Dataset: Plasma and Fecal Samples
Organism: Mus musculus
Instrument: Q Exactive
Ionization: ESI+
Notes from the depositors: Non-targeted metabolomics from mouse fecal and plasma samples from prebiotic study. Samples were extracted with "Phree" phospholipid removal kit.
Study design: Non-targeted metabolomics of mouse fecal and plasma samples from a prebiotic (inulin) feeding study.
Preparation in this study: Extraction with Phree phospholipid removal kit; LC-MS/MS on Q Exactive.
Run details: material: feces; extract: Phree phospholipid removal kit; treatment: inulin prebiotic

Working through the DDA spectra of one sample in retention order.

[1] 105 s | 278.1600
260.1494 | 100 "C12H22NO5+"
242.1388 | 52 "C12H20NO4+"
278.1598 | 38 "C12H24NO6+ (precursor)"
111.0445 | 10 "C6H7O2+"
204.0869 | 8 "C8H14NO5+"
166.1227 | 7 "C10H16NO+"
96.0450 | 5 "C5H6NO+"
172.0605 | 5
128.0709 | 4 "C6H10NO2+"
161.1075 | 3
186.0759 | 3
198.1491 | 3
81.0342 | 2
140.1071 | 2
Which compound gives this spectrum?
Best ion formula, uncertain: C12H24NO6+. Estimated probability 0.83.

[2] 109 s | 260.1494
260.1494 | 100 "C12H22NO5+ (precursor)"
242.1383 | 57 "C12H20NO4+"
86.0970 | 37 "C5H12N+"
132.1022 | 34 "C6H14NO2+"
189.1235 | 30
143.1176 | 19
111.0445 | 18 "C6H7O2+"
128.0709 | 14 "C6H10NO2+"
204.0872 | 13 "C8H14NO5+"
84.0814 | 11 "C5H10N+"
96.0450 | 11 "C5H6NO+"
129.0658 | 11
166.1225 | 11 "C10H16NO+"
214.1436 | 11 "C11H20NO3+"
81.0343 | 11 "C5H5O+"
214.1076 | 9 "C10H16NO4+"
101.0714 | 9
160.0351 | 9
165.0913 | 6 "C10H13O2+"
183.1017 | 6 "C10H15O3+"
168.1020 | 6 "C9H14NO2+"
121.0651 | 6 "C8H9O+"
172.0609 | 6 "C7H10NO4+"
186.0760 | 6 "C8H12NO4+"
126.0560 | 6 "C6H8NO2+"
130.0865 | 5 "C6H12NO2+"
242.1024 | 5
140.1063 | 5
88.1129 | 5 "C5H14N+"
214.0880 | 4
105.0704 | 4 "C8H9+"
84.0449 | 4 "C4H6NO+"
83.0612 | 4
110.0606 | 3 "C6H8NO+"
229.1439 | 3
116.0707 | 3 "C5H10NO2+"
Identity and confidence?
Best ion formula, uncertain: C12H22NO5+. Estimated probability 0.79.

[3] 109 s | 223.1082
120.0811 | 100 "C8H10N+ phenylalanine immonium"
166.0864 | 60 "C9H12NO2+"
177.1024 | 22 "C10H13N2O+"
223.1086 | 4 "C11H15N2O3+ (precursor)"
149.0599 | 2 "C9H9O2+"
Best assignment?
Level 2: Glycyl-L-phenylalanine | C11H14N2O3 | [M+H]+ | NCC(=O)NC(Cc1ccccc1)C(=O)O Regioisomers cannot be ruled out by MS2. Belongs to Carboxylic acids and derivatives.

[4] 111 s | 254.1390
236.1281 | 100 "C13H18NO3+"
105.0703 | 46 "C8H9+"
254.1386 | 11 "C13H20NO4+ (precursor)"
134.0965 | 6 "C9H12N+"
218.1177 | 4 "C13H16NO2+"
146.0965 | 3 "C10H12N+"
176.1070 | 3
What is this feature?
Level 3: related to the [M+H]+ ion of a known compound, OCC(O)C(O)C(O)CNCCc1ccccc1, with -H2 (-2.0157 Da). Ion C13H20NO4+, neutral C13H19NO4. Reads as two fewer hydrogens (one more ring or double bond).

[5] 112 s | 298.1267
280.1183 | 100 "C14H18NO5+"
262.1075 | 58 "C14H16NO4+"
105.0704 | 54 "C8H9+"
298.1294 | 39 "C14H20NO6+ (precursor)"
234.1124 | 31 "C13H16NO3+"
280.1544 | 17
120.0812 | 13 "C8H10N+"
116.0712 | 10 "C5H10NO2+"
110.0717 | 8
132.0811 | 8 "C9H10N+"
216.1025 | 8 "C13H14NO2+"
134.0966 | 7 "C9H12N+"
166.0868 | 5 "C9H12NO2+"
156.0787 | 5
200.1068 | 5 "C13H14NO+"
253.1551 | 5
91.0549 | 5 "C7H7+"
131.0580 | 5
144.0810 | 5 "C10H10N+"
86.0971 | 5 "C5H12N+"
84.0815 | 5 "C5H10N+"
252.0982 | 4
121.0652 | 4
130.0657 | 4
162.0917 | 3
195.1494 | 3
198.0925 | 3
252.1226 | 3
137.0600 | 3
164.1077 | 3
84.0453 | 3
270.1829 | 3
81.0705 | 3
248.2458 | 2
266.2572 | 2
97.0289 | 2
Identity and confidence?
C14H20NO6+; most likely C14H19NO6 as [M+H]+. No structure assigned. Class: Carboxylic acids and derivatives. Estimated probability 0.92.
Ranked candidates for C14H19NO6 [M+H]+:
O=C(O)C(Cc1ccccc1)NCC1(O)OCC(O)C1O 24%
O=C(O)C(Cc1ccccc1)NCC(=O)C(O)C(O)CO 19%
none of these 57%

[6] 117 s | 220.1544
202.1440 | 100 "C10H20NO3+"
146.0814 | 20
220.1546 | 17 "C10H22NO4+ (precursor)"
100.1126 | 5 "C6H14N+"
184.1335 | 4 "C10H18NO2+"
88.1127 | 3
105.0703 | 3
130.1230 | 2 "C7H16NO+"
142.1229 | 2 "C8H16NO+"
What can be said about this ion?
Level 3: related to the [M+H]+ ion of a known compound, CCCC(C)NC(C=O)C(O)C(O)C(O)CO, with -CH2O (-30.0106 Da). That gives C10H21NO4 ([M+H]+). Treat the relationship as a lead only.

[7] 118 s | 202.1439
202.1440 | 100 "C10H20NO3+ (precursor)"
184.1334 | 43 "C10H18NO2+"
156.1385 | 23 "C9H18NO+"
130.1229 | 17 "C7H16NO+"
146.0813 | 16 "C6H12NO3+"
128.0709 | 14 "C6H10NO2+"
156.1023 | 12 "C8H14NO2+"
114.0555 | 8 "C5H8NO2+"
142.1230 | 6 "C8H16NO+"
86.0608 | 6 "C4H8NO+"
184.0972 | 5
89.0425 | 5
143.1068 | 5 "C8H15O2+"
86.0971 | 3 "C5H12N+"
132.0659 | 3 "C5H10NO3+"
142.0866 | 3 "C7H12NO2+"
100.0764 | 2 "C5H10NO+"
84.0815 | 2 "C5H10N+"
100.1128 | 2 "C6H14N+"
88.1127 | 2 "C5H14N+"
172.1333 | 2 "C9H18NO2+"
110.0605 | 2 "C6H8NO+"
96.0449 | 2 "C5H6NO+"
112.0761 | 2 "C6H10NO+"
82.0658 | 2 "C5H8N+"
166.1229 | 2 "C10H16NO+"
116.0711 | 2 "C5H10NO2+"
97.0290 | 2
98.0606 | 2
184.0766 | 1
138.0914 | 1
114.0917 | 1
170.1183 | 1
184.0065 | 1
154.1223 | 1
132.9698 | 1
Annotation?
Ion formula C10H20NO3+; adduct and structure open. Estimated probability 0.99.

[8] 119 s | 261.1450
86.0971 | 100 "C5H12N+"
132.1022 | 71 "C6H14NO2+"
84.0451 | 33 "C4H6NO+"
198.1126 | 20 "C10H16NO3+"
130.0502 | 17 "C5H8NO3+"
261.1450 | 16 "C11H21N2O5+ (precursor)"
244.1181 | 15 "C11H18NO5+"
84.0814 | 5
170.1178 | 5 "C9H16NO2+"
102.0555 | 3 "C4H8NO2+"
130.0867 | 3
Which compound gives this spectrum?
[M+H]+, C11H20N2O5, CC(C)CC(NC(=O)CCC(N)C(=O)O)C(=O)O, gamma-Glutamylleucine [level 2] Isomers are not excluded. (Carboxylic acids and derivatives)

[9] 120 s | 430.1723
280.1181 | 100 "C14H18NO5+"
234.1126 | 31 "C13H16NO3+"
262.1073 | 29 "C14H16NO4+"
412.1609 | 16 "C19H26NO9+"
120.0810 | 11 "C8H10N+"
132.0811 | 9 "C9H10N+"
116.0713 | 8 "C5H10NO2+"
252.1229 | 7 "C13H18NO4+"
216.1022 | 5 "C13H14NO2+"
178.0861 | 5 "C10H12NO2+"
84.0815 | 5 "C5H10N+"
152.0569 | 5
166.0867 | 5 "C9H12NO2+"
249.0620 | 5 "C9H13O8+"
244.0974 | 4
198.0910 | 4 "C13H12NO+"
86.0970 | 4 "C5H12N+"
366.1566 | 4 "C18H24NO7+"
85.0291 | 4 "C4H5O2+"
110.0716 | 4
188.0705 | 4
215.1394 | 4
131.0580 | 3
340.1603 | 3
115.0394 | 3
87.0320 | 3
250.0659 | 2
91.0547 | 2
251.1387 | 2
130.0866 | 2
310.2702 | 2
129.1028 | 2
156.0810 | 2
322.1295 | 2
144.0807 | 2
What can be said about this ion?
C19H28NO10+; most likely C19H27NO10 as [M+H]+. No structure assigned. Estimated probability 0.94.

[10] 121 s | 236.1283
190.1228 | 100 "C12H16NO+"
236.1282 | 98 "C13H18NO3+ (precursor)"
105.0703 | 69 "C8H9+"
119.0733 | 17 "C8H9N+•"
172.1122 | 10 "C12H14N+"
134.0965 | 8
218.1197 | 6
160.1333 | 5
120.0811 | 4
91.0548 | 4 "C7H7+"
176.1070 | 3 "C11H14NO+"
146.0967 | 3 "C10H12N+"
103.0547 | 3
218.1641 | 3
87.0685 | 2
What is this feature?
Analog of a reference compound (CC(O)C(NCCc1ccccc1)C(=O)O); mass difference +12.0000, +C. Likely C13H17NO3, observed as [M+H]+. Treat the relationship as a lead only.

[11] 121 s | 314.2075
314.2072 | 100 "C15H28N3O4+ (precursor)"
110.0717 | 33 "C5H8N3+"
268.2020 | 27 "C14H26N3O2+"
156.0769 | 13 "C6H10N3O2+"
95.0610 | 6 "C5H7N2+"
268.1660 | 6
112.0873 | 4 "C5H10N3+"
215.1395 | 4
270.2177 | 3 "C14H28N3O2+"
103.0395 | 2
116.0712 | 2 "C5H10NO2+"
187.0971 | 2
296.1955 | 2
209.0924 | 2
269.1869 | 2 "C14H25N2O3+"
83.0609 | 2 "C4H7N2+"
253.1912 | 2 "C14H25N2O2+"
244.0828 | 2
227.1029 | 2
297.1809 | 2
84.0815 | 2 "C5H10N+"
86.0971 | 2 "C5H12N+"
81.0705 | 1 "C6H9+"
141.1274 | 1 "C9H17O+"
99.0810 | 1 "C6H11O+"
93.0453 | 1 "C5H5N2+"
149.0714 | 1
197.0921 | 1
278.1852 | 1
163.0870 | 1
150.0551 | 1
191.0812 | 1
84.0452 | 1 "C4H6NO+"
266.1868 | 1
265.1791 | 1
240.1854 | 1
Annotation?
Level 3: related to the [M+H]+ ion of a known compound, CCCCCCCCC(=O)NC(Cc1c[nH]cn1)C(=O)O, with +H2O (+18.0106 Da). That gives C15H28N3O4+. The link is tentative.

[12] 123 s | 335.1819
176.0919 | 100 "C7H14NO4+"
130.0865 | 91 "C6H12NO2+"
335.1830 | 71 "C14H27N2O7+ (precursor)"
158.0814 | 56 "C7H12NO3+"
100.0762 | 44 "C5H10NO+"
281.1497 | 40 "C14H21N2O4+"
259.1653 | 30 "C12H23N2O4+"
271.1653 | 26 "C13H23N2O4+"
317.1719 | 25 "C14H25N2O6+"
132.1021 | 25 "C6H14NO2+"
289.1757 | 15 "C13H25N2O5+"
86.0971 | 13 "C5H12N+"
122.0603 | 13 "C7H8NO+"
112.0760 | 12 "C6H10NO+"
146.0814 | 10 "C6H12NO3+"
140.0708 | 10 "C7H10NO2+"
235.1442 | 9 "C13H19N2O2+"
130.0502 | 8 "C5H8NO3+"
253.1544 | 7 "C13H21N2O3+"
116.0709 | 7 "C5H10NO2+"
215.1386 | 7 "C10H19N2O3+"
82.0658 | 7 "C5H8N+"
84.0814 | 6 "C5H10N+"
128.0709 | 6 "C6H10NO2+"
299.1609 | 6 "C14H23N2O5+"
289.1187 | 6
124.0759 | 6 "C7H10NO+"
84.0451 | 5 "C4H6NO+"
114.0553 | 5 "C5H8NO2+"
102.0553 | 4 "C4H8NO2+"
142.0864 | 4 "C7H12NO2+"
213.1243 | 4 "C10H17N2O3+"
169.1342 | 3
158.1183 | 3
110.0719 | 3
203.1403 | 3
What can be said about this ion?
C14H27N2O7+; most likely C14H26N2O7 as [M+H]+. No structure assigned. Class: Carboxylic acids and derivatives. Estimated probability 0.98.

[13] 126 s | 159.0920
159.0919 | 100 "C10H11N2+ (precursor)"
132.0811 | 61 "C9H10N+"
99.0446 | 14
130.0655 | 12 "C9H8N+"
142.0654 | 10 "C10H8N+"
128.9510 | 7
146.9616 | 4
117.0577 | 4
115.0546 | 3 "C9H7+"
90.9773 | 3
97.0653 | 3
135.9456 | 3
84.0814 | 3
153.9561 | 2
95.0861 | 2
141.0916 | 2
81.0705 | 2
90.9482 | 2
113.0601 | 2
99.0809 | 1
88.9689 | 1
141.1473 | 1
Which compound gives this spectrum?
Ion formula C10H11N2+; adduct and structure open. Estimated probability 1.00.

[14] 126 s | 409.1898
188.0708 | 100 "C11H10NO2+"
205.0974 | 29 "C11H13N2O2+"
146.0602 | 21 "C9H8NO+"
166.0725 | 8
144.0811 | 4
159.0918 | 3
118.0655 | 2
Best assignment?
Ion formula C22H25N4O4+; adduct and structure open. Class: Indoles and derivatives. Estimated probability 0.99.
Ranked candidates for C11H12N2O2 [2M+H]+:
Tryptophan, NC(Cc1c[nH]c2ccccc12)C(=O)O 30%
none of these 70%

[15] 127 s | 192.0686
104.0534 | 100 "C4H10NS+"
144.0657 | 93 "C6H10NO3+"
98.0606 | 63 "C5H8NO+"
146.0606 | 62
150.0585 | 53 "C5H12NO2S+"
133.0320 | 36 "C5H9O2S+"
192.0655 | 18
102.0555 | 8 "C4H8NO2+"
174.0554 | 7
146.0962 | 4
128.0195 | 4
128.1072 | 3
105.0702 | 3
Identity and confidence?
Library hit: N-acetyl-dl-methionine; C7H13NO3S; [M+H]+; CSCCC(NC(C)=O)C(=O)O. The isomer CCCC(=O)NC(CS)C(=O)O fits about as well. Compound class: Carboxylic acids and derivatives.

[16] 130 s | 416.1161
398.1059 | 100 "C15H21NNaO10+"
416.1148 | 62 "C15H23NNaO11+ (precursor)"
295.0787 | 25 "C12H16NaO7+"
338.0849 | 25 "C13H17NNaO8+"
235.0578 | 11 "C10H12NaO5+"
380.0959 | 11
236.1286 | 10 "C13H18NO3+"
310.0896 | 10 "C12H17NNaO7+"
320.0743 | 9
356.0956 | 9 "C13H19NNaO9+"
227.0524 | 9 "C8H12NaO6+"
336.1054 | 7 "C14H19NNaO7+"
86.0972 | 7 "C5H12N+"
294.0938 | 7
312.1048 | 7 "C12H19NNaO7+"
180.0634 | 7 "C7H11NNaO3+"
276.0847 | 6 "C12H15NNaO5+"
398.1825 | 6
134.0602 | 5 "C8H8NO+"
129.1024 | 5
116.0708 | 5 "C5H10NO2+"
354.1151 | 5 "C14H21NNaO8+"
266.1386 | 4
81.0342 | 4 "C5H5O+"
84.0814 | 4
318.0943 | 4
252.0834 | 4
110.0720 | 4
258.0735 | 3
176.0703 | 3
287.0730 | 3
250.0689 | 3
105.0701 | 3
326.1213 | 3
162.0547 | 3
134.0965 | 3
Best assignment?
C15H23NNaO11+; most likely C15H23NO11 as [M+Na]+. No structure assigned. Estimated probability 0.98.
Ranked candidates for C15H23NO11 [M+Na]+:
CC(=O)NC1C(O)CC(O)(C(=O)O)OC1C(OC(C)=O)C(O)COC(C)=O 17%
CC(=O)NC1C(O)CC(O)(C(=O)O)OC1C(O)C(COC(C)=O)OC(C)=O 7%
CC(=O)NC(C(O)CC(=O)C(=O)O)C(O)C(OC(C)=O)C(O)COC(C)=O 5%
CC(=O)NC1C(C(O)C(O)CO)OC(O)(C(=O)O)C(C(C)=O)(C(C)=O)C1O 3%
none of these 68%

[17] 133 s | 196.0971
196.0971 | 100 "C10H14NO3+ (precursor)"
178.0864 | 25 "C10H12NO2+"
150.0915 | 15 "C9H12NO+"
152.0707 | 14 "C8H10NO2+"
168.1020 | 7 "C9H14NO2+"
113.9641 | 6
168.0657 | 5 "C8H10NO3+"
150.0549 | 4 "C8H8NO2+"
122.0606 | 4 "C7H8NO+"
114.0553 | 3 "C5H8NO2+"
136.0759 | 3 "C8H10NO+"
154.0864 | 3 "C8H12NO2+"
140.0705 | 2 "C7H10NO2+"
131.9746 | 2
120.0812 | 2 "C8H10N+"
124.0760 | 2 "C7H10NO+"
82.0657 | 2 "C5H8N+"
84.0814 | 2 "C5H10N+"
126.0916 | 2 "C7H12NO+"
178.0591 | 2
94.0658 | 2 "C6H8N+"
126.0554 | 2 "C6H8NO2+"
83.0497 | 2 "C5H7O+"
122.0967 | 1 "C8H12N+"
110.0605 | 1 "C6H8NO+"
137.0600 | 1 "C8H9O2+"
108.0448 | 1 "C6H6NO+"
132.0811 | 1 "C9H10N+"
106.0656 | 1 "C7H8N+"
149.9617 | 1
140.1071 | 1 "C8H14NO+"
98.0605 | 1
100.0761 | 1
108.0815 | 1
178.0480 | 1
146.0319 | 1
Annotation?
Ion formula C10H14NO3+; adduct and structure open. Estimated probability 0.99.

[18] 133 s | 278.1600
260.1493 | 100 "C12H22NO5+"
242.1387 | 48 "C12H20NO4+"
278.1599 | 35 "C12H24NO6+ (precursor)"
204.0868 | 22 "C8H14NO5+"
186.0762 | 9
111.0445 | 8 "C6H7O2+"
166.1227 | 7 "C10H16NO+"
81.0342 | 6 "C5H5O+"
140.1071 | 3
198.1489 | 3
172.0606 | 2
96.0449 | 2
171.0526 | 2
110.0604 | 2
158.0813 | 2
What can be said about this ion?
Best ion formula, uncertain: C12H24NO6+. Estimated probability 0.83.
